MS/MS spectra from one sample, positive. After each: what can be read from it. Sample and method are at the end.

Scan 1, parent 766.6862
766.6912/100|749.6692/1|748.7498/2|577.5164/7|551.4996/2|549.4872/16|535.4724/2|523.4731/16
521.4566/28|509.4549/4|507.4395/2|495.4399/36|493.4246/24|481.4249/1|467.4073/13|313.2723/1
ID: C47H92NO6+; most likely C47H88O6 as [M+NH4]+. No structure assigned. Class: Glycerolipids. Confidence 1.00. It comes off at 9.8 min.
Fragment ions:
- 467.4073: C29H55O4+
- 493.4246: C31H57O4+
- 495.4399: C31H59O4+
- 507.4395: C32H59O4+
- 509.4549: C32H61O4+
- 521.4566: C33H61O4+
- 523.4731: C33H63O4+
- 535.4724: C34H63O4+
- 549.4872: C35H65O4+
- 551.4996: C35H67O4+
- 577.5164: C37H69O4+ loss of C10H23NO2
- 766.6912: precursor

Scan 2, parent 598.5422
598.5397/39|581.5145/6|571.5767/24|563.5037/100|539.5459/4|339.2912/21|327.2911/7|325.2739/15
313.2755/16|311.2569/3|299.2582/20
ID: DG 33:1, C36H68O5, [M+NH4]+; diacylglycerol by its class-specific fragments. Only the total of carbons and double bonds is known. It comes off at 7.7 min.
Fragment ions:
- 299.2582: C18H35O3+
- 325.2739: C20H37O3+
- 339.2912: C21H39O3+
- 563.5037: C36H67O4+ loss of H2O + NH3
- 581.5145: C36H69O5+ loss of NH3
- 598.5397: precursor

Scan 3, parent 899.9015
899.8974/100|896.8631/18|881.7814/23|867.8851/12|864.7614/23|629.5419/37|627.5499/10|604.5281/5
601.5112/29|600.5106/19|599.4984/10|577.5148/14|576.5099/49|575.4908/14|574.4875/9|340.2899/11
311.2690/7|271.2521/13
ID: No confident match or formula. It comes off at 10.7 min.

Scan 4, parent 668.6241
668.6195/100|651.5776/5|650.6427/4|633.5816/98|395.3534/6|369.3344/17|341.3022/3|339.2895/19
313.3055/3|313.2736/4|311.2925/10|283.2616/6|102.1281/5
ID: C41H82NO5+; most likely C41H78O5 as [M+NH4]+. No structure assigned. Class: Glycerolipids. Confidence 0.96. It comes off at 8.9 min.
Fragment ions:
- 283.2616: C18H35O2+
- 311.2925: C20H39O2+
- 339.2895: C21H39O3+
- 369.3344: C23H45O3+
- 395.3534: C25H47O3+
- 633.5816: C41H77O4+ loss of H2O + NH3
- 668.6195: precursor

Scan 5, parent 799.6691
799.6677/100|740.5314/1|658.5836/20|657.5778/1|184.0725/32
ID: Lipid: SM 41:2;O2 (C46H91N2O6P, [M+H]+). Sum composition; the individual chains are not resolved. It comes off at 7.6 min.
Fragment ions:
- 184.0725: C5H15NO4P+
- 799.6677: precursor

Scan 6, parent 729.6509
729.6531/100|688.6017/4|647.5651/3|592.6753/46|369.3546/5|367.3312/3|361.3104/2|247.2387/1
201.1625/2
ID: No annotation. It comes off at 11.1 min.

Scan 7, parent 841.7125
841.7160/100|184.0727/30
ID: Fragments are those of a sphingomyelin. Mass fits SM 44:2;O2, C49H97N2O6P, as [M+H]+. Sum composition; the individual chains are not resolved. It comes off at 8.1 min.
Fragment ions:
- 184.0727: C5H15NO4P+
- 841.7160: precursor

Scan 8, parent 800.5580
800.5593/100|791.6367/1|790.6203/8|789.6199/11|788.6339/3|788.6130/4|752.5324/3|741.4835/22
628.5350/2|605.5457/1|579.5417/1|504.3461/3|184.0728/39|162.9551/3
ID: Ion formula C45H80NNaO7P+; adduct and structure open. Class: Glycerophospholipids. Another ion of the same compound would help confirm this. Confidence 0.92. It comes off at 7.4 min.
Fragment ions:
- 741.4835: C42H71NaO7P+ loss of C3H9N
- 752.5324: C44H76NNaO5P+ loss of CH4O2
- 800.5593: precursor

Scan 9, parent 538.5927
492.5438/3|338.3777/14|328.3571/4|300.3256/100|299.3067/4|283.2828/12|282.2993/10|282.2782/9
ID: Ion formula C36H76NO+; adduct and structure open. Class: Organonitrogen compounds. Confidence 0.99. It comes off at 10.8 min.
Fragment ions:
- 300.3256: C19H42NO+
- 338.3777: C23H48N+

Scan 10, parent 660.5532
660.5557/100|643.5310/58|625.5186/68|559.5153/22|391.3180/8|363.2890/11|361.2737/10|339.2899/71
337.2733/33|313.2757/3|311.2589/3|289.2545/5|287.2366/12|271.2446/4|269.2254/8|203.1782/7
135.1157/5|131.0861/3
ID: Ion formula C41H74NO5+; adduct and structure open. Class: Glycerolipids. Confidence 1.00. It comes off at 7.7 min.
Fragment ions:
- 131.0861: C10H11+
- 135.1157: C10H15+
- 203.1782: C15H23+
- 269.2254: C20H29+
- 287.2366: C20H31O+
- 311.2589: C19H35O3+
- 337.2733: C21H37O3+
- 339.2899: C21H39O3+
- 361.2737: C23H37O3+
- 363.2890: C23H39O3+
- 391.3180: C25H43O3+
- 625.5186: C41H69O4+ loss of H2O + NH3
- 643.5310: C41H71O5+ loss of NH3
- 660.5557: precursor

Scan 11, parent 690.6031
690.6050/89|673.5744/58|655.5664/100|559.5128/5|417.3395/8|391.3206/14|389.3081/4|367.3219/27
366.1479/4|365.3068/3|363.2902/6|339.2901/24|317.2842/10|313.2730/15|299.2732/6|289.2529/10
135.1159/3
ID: Fragments are those of a diacylglycerol. Mass fits DG 40:4, C43H76O5, as [M+NH4]+. Only the total of carbons and double bonds is known. It comes off at 8.4 min.
Fragment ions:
- 289.2529: C20H33O+
- 299.2732: C22H35+
- 313.2730: C19H37O3+
- 317.2842: C22H37O+
- 339.2901: C21H39O3+
- 363.2902: C23H39O3+
- 367.3219: C23H43O3+
- 391.3206: C25H43O3+
- 655.5664: C43H75O4+ loss of H2O + NH3
- 673.5744: C43H77O5+ loss of NH3
- 690.6050: precursor

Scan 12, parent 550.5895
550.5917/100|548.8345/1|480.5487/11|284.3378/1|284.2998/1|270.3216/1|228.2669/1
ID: Ion formula C37H76NO+; adduct and structure open. Confidence 0.92. It comes off at 9.6 min.
Fragment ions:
- 228.2669: C15H34N+
- 480.5487: C33H70N+ loss of C4H6O
- 550.5917: precursor

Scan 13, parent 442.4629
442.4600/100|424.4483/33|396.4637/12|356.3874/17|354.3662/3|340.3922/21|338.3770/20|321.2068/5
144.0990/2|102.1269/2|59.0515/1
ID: Ion formula C28H60NO2+; adduct and structure open. Confidence 0.96. It comes off at 7.5 min.
Fragment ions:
- 102.1269: C6H16N+
- 338.3770: C23H48N+ loss of C5H12O2
- 340.3922: C23H50N+ loss of C5H10O2
- 356.3874: C23H50NO+ loss of C5H10O
- 424.4483: C28H58NO+ loss of H2O
- 442.4600: precursor

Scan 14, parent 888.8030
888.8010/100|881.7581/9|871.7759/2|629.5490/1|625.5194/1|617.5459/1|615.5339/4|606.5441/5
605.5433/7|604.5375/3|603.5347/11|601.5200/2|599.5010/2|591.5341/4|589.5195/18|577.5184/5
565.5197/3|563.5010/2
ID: Ion formula C56H106NO6+; adduct and structure open. Confidence 1.00. It comes off at 10.6 min.
Fragment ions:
- 563.5010: C36H67O4+
- 565.5197: C36H69O4+
- 577.5184: C37H69O4+
- 589.5195: C38H69O4+
- 591.5341: C38H71O4+
- 601.5200: C39H69O4+
- 603.5347: C39H71O4+
- 606.5441: C38H72NO4+
- 615.5339: C40H71O4+
- 617.5459: C40H73O4+
- 629.5490: C41H73O4+
- 871.7759: C56H103O6+ loss of NH3
- 888.8010: precursor

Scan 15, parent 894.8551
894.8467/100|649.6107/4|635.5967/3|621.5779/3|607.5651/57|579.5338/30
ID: C56H112NO6+; most likely C56H108O6 as [M+NH4]+. No structure assigned. Class: Glycerolipids. Confidence 0.99. It comes off at 11.2 min.
Fragment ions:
- 579.5338: C37H71O4+
- 607.5651: C39H75O4+
- 621.5779: C40H77O4+
- 635.5967: C41H79O4+
- 649.6107: C42H81O4+
- 894.8467: precursor

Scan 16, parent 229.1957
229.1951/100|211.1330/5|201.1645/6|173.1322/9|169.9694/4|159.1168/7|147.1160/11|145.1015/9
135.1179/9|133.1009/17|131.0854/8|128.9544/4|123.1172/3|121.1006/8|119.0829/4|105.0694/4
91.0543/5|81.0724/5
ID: Ion formula C17H25+; adduct and structure open. Confidence 0.99. It comes off at 11.0 min.
Fragment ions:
- 91.0543: C7H7+ loss of C10H18
- 105.0694: C8H9+ loss of C9H16
- 121.1006: C9H13+ loss of C8H12
- 123.1172: C9H15+ loss of C8H10
- 131.0854: C10H11+ loss of C7H14
- 133.1009: C10H13+ loss of C7H12
- 145.1015: C11H13+ loss of C6H12
- 147.1160: C11H15+ loss of C6H10
- 159.1168: C12H15+ loss of C5H10
- 173.1322: C13H17+ loss of C4H8
- 201.1645: C15H21+ loss of C2H4
- 229.1951: precursor

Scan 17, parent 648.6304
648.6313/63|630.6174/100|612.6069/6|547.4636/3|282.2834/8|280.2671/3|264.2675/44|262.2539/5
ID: C42H82NO3+; most likely C42H81NO3 as [M+H]+. No structure assigned. Class: Sphingolipids. Confidence 0.96. It comes off at 8.5 min.
Fragment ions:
- 262.2539: C18H32N+
- 264.2675: C18H34N+
- 612.6069: C42H78NO+ loss of 2 H2O
- 630.6174: C42H80NO2+ loss of H2O
- 648.6313: precursor

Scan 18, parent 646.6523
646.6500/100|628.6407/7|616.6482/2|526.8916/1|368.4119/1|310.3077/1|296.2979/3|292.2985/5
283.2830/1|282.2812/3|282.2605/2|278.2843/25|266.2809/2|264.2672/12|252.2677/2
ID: Level 3: Cer 43:1;O2 | C43H85NO3 | [M+H-H2O]+. Only the total of carbons and double bonds is known. It comes off at 9.1 min.
Fragment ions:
- 252.2677: C17H34N+
- 264.2672: C18H34N+
- 278.2843: C19H36N+
- 292.2985: C20H38N+
- 628.6407: C43H82NO+ loss of H2O
- 646.6500: precursor

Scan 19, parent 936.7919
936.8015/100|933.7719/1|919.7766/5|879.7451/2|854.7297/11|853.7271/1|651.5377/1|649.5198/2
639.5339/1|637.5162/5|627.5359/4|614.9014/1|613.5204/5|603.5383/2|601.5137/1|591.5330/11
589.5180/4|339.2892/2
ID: Ion formula probably C60H106NO6+. It comes off at 10.4 min.
Fragment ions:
- 339.2892: C21H39O3+
- 589.5180: C38H69O4+
- 591.5330: C38H71O4+
- 601.5137: C39H69O4+
- 613.5204: C40H69O4+
- 627.5359: C41H71O4+
- 637.5162: C42H69O4+
- 639.5339: C42H71O4+
- 649.5198: C43H69O4+
- 651.5377: C43H71O4+
- 853.7271: C55H97O6+ loss of C5H9N
- 854.7297: C55H98O6+•
- 879.7451: C57H99O6+ loss of C3H7N
- 919.7766: C60H103O6+ loss of NH3
- 936.8015: precursor

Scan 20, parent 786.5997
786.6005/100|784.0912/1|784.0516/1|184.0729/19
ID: Ion formula C44H85NO8P+; adduct and structure open. Class: Glycerophospholipids. Confidence 1.00. It comes off at 9.9 min.
Fragment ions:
- 184.0729: C5H15NO4P+
- 786.6005: precursor

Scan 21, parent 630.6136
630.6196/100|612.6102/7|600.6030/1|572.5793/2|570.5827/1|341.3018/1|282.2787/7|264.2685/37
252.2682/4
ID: Ion formula C42H80NO2+; adduct and structure open. Class: Sphingolipids. Confidence 1.00. It comes off at 7.7 min.
Fragment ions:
- 252.2682: C17H34N+
- 264.2685: C18H34N+
- 282.2787: C18H36NO+
- 572.5793: C39H74NO+ loss of C3H6O
- 612.6102: C42H78NO+ loss of H2O
- 630.6196: precursor

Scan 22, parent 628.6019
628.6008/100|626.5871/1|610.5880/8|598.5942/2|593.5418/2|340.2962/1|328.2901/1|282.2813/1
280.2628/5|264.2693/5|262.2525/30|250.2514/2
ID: Ion formula C42H78NO2+; adduct and structure open. Confidence 1.00. It comes off at 8.1 min.
Fragment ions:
- 250.2514: C17H32N+
- 262.2525: C18H32N+
- 264.2693: C18H34N+
- 280.2628: C18H34NO+
- 598.5942: C41H76NO+ loss of CH2O
- 610.5880: C42H76NO+ loss of H2O
- 628.6008: precursor

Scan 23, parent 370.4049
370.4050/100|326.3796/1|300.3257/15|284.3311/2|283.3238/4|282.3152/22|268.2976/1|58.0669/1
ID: Ion formula C24H52NO+; adduct and structure open. Class: Organonitrogen compounds. Confidence 0.99. It comes off at 8.4 min.
Fragment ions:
- 268.2976: C18H38N+ loss of C6H14O
- 282.3152: C19H40N+ loss of C5H12O
- 284.3311: C19H42N+ loss of C5H10O
- 300.3257: C19H42NO+ loss of C5H10
- 370.4050: precursor

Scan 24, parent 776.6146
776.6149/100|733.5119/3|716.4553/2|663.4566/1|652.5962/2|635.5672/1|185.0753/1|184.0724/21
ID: Fragments are those of a phosphatidylcholine. Mass fits PC 35:0, C43H86NO8P, as [M+H]+. Only the total of carbons and double bonds is known. It comes off at 7.7 min.
Fragment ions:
- 184.0724: C5H15NO4P+
- 776.6149: precursor

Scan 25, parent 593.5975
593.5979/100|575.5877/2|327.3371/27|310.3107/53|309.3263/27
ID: Ion formula C38H77N2O2+; adduct and structure open. Confidence 1.00. It comes off at 8.7 min.
Fragment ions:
- 309.3263: C20H41N2+
- 310.3107: C20H40NO+
- 327.3371: C20H43N2O+
- 593.5979: precursor

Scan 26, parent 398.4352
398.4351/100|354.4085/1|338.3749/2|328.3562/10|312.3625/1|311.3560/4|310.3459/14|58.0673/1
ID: Ion formula C26H56NO+; adduct and structure open. Confidence 0.99. It comes off at 8.9 min.
Fragment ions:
- 310.3459: C21H44N+ loss of C5H12O
- 312.3625: C21H46N+ loss of C5H10O
- 328.3562: C21H46NO+ loss of C5H10
- 354.4085: C24H52N+ loss of C2H4O
- 398.4351: precursor

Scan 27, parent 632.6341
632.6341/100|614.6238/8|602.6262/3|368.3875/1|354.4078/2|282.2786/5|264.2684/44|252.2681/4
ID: Ion formula C42H82NO2+; adduct and structure open. Class: Sphingolipids. Confidence 1.00. It comes off at 9.0 min.
Fragment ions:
- 252.2681: C17H34N+
- 264.2684: C18H34N+
- 282.2786: C18H36NO+
- 354.4078: C24H52N+
- 602.6262: C41H80NO+ loss of CH2O
- 614.6238: C42H80NO+ loss of H2O
- 632.6341: precursor

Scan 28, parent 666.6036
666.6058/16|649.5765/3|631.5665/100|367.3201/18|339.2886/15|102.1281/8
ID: Ion formula C41H80NO5+; adduct and structure open. Class: Glycerolipids. Confidence 1.00. It comes off at 8.5 min.
Fragment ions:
- 339.2886: C21H39O3+
- 367.3201: C23H43O3+
- 631.5665: C41H75O4+ loss of H2O + NH3
- 666.6058: precursor

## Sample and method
Organism: Homo sapiens
Dose: 200 uM
Time: 24 h
Method: QTOF positive mode
Treatment: oleic acid
Genotype: GCKR knockdown
Material: cells
Strain: Huh7 Lok cell line
Medium: delipidated serum DMEM
Project: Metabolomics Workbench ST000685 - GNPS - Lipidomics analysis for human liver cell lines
